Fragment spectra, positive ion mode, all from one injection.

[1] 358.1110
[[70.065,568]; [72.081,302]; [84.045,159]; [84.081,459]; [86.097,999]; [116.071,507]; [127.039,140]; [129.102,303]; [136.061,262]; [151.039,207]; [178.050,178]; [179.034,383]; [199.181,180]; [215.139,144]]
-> Composition C15H20NO9+; not identified further. Estimated probability 0.91. Eluted at 1.1 min.
Assigned peaks: 70.065: C4H8N+; 72.081: C4H10N+; 84.045: C4H6NO+; 84.081: C5H10N+; 86.097: C5H12N+; 116.071: C5H10NO2+; 127.039: C6H7O3+; 136.061: C4H10NO4+; 151.039: C8H7O3+; 178.050: C9H8NO3+; 179.034: C9H7O4+

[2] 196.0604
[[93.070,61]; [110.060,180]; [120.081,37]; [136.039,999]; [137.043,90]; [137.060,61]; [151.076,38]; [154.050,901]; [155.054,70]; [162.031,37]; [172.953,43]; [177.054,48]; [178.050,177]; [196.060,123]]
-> Composition C9H10NO4+; not identified further. Estimated probability 1.00. Eluted at 1.2 min.
Assigned peaks: 93.070: C7H9+; 110.060: C6H8NO+ (loss of C3H2O3); 136.039: C7H6NO2+ (loss of C2H4O2); 137.060: C8H9O2+ (loss of CHNO2); 154.050: C7H8NO3+ (loss of C2H2O); 178.050: C9H8NO3+ (loss of H2O); 196.060: C9H10NO4+ (precursor)

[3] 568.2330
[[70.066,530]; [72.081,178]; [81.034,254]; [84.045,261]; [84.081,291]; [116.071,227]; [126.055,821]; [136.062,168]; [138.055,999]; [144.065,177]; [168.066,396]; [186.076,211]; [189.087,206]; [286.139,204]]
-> Ion C22H38N3O14+, likely [M+H]+ of C22H37N3O14; structure open. Class: Organooxygen compounds. Estimated probability 0.97. Eluted at 0.5 min.
Assigned peaks: 70.066: C4H8N+; 72.081: C4H10N+; 81.034: C5H5O+; 84.045: C4H6NO+; 84.081: C5H10N+; 116.071: C5H10NO2+; 126.055: C6H8NO2+; 138.055: C7H8NO2+; 144.065: C6H10NO3+; 168.066: C8H10NO3+; 186.076: C8H12NO4+; 189.087: C7H13N2O4+; 286.139: C12H20N3O5+

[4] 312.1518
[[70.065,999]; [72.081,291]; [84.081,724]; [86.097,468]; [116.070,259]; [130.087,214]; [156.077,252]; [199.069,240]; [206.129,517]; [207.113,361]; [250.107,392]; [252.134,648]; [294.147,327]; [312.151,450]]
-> Ion C12H23N3NaO5+, likely [M+Na]+ of C12H23N3O5; structure open. This ion alone may not settle the call. Estimated probability 0.93. Eluted at 0.7 min.
Assigned peaks: 70.065: C4H8N+; 72.081: C4H10N+; 84.081: C5H10N+; 86.097: C5H12N+; 116.070: C5H10NO2+; 130.087: C6H12NO2+; 156.077: C6H10N3O2+; 199.069: C6H12N2NaO4+; 206.129: C11H16N3O+; 207.113: C11H15N2O2+; 252.134: C12H18N3O3+ (loss of H5NaO2); 312.151: C12H23N3NaO5+ (precursor)

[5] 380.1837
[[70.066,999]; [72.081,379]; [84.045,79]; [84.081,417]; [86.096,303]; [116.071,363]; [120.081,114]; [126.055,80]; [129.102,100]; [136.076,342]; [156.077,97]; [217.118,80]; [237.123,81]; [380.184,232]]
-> Ion C18H26N3O6+, likely [M+H]+ of C18H25N3O6; structure open. Estimated probability 0.97. Eluted at 0.8 min.
Assigned peaks: 70.066: C4H8N+; 72.081: C4H10N+; 84.045: C4H6NO+; 84.081: C5H10N+; 86.096: C5H12N+; 116.071: C5H10NO2+; 120.081: C8H10N+; 126.055: C6H8NO2+; 129.102: C6H13N2O+; 136.076: C8H10NO+; 156.077: C6H10N3O2+; 217.118: C9H17N2O4+; 237.123: C12H17N2O3+; 380.184: C18H26N3O6+ (precursor)
Ranked candidates for C18H25N3O6 [M+H]+: 0.08 Tyr-Thr-Pro, CC(O)C(NC(=O)C(N)Cc1ccc(O)cc1)C(=O)N1CCCC1C(=O)O; 0.03 Thr-Tyr-Pro, CC(O)C(N)C(=O)NC(Cc1ccc(O)cc1)C(=O)N1CCCC1C(=O)O; 0.89 not listed

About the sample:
Species: Mus musculus
Instrument: Q Exactive
Preparation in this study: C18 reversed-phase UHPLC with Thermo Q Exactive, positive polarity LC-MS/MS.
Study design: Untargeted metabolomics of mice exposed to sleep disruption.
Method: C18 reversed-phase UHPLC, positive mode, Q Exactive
Treatment: sleep disruption (group not specified)
Strain: C57BL/6N
Data set: ONR MouseStudy
MassIVE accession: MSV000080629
